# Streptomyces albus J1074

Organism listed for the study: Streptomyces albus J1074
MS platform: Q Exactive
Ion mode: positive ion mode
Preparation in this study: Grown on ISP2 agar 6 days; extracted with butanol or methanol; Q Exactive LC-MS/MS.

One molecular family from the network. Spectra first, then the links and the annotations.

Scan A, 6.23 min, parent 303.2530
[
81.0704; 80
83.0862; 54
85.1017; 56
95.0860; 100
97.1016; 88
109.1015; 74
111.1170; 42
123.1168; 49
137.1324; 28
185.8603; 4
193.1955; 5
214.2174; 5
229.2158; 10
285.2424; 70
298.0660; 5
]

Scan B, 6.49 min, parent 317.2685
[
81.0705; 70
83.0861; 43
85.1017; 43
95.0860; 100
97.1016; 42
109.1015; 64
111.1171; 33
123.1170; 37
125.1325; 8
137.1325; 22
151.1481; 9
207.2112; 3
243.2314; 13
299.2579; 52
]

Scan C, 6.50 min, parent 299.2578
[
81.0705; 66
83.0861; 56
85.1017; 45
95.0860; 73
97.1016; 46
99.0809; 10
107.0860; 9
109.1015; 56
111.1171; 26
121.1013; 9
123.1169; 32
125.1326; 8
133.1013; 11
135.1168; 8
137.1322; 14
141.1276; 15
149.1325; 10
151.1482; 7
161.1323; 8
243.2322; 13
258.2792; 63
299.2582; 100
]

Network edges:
B vs A: delta m/z 14.0155, +CH2
B vs C: delta m/z 18.0107, +H2O

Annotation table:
B: [M+H]+ of MG 15:0, C18H36O4.
A: Tentative: MG 14:0 (C17H34O4, [M+H]+).
C: Composition C18H35O3+; not identified further. May be an in-source fragment of B.
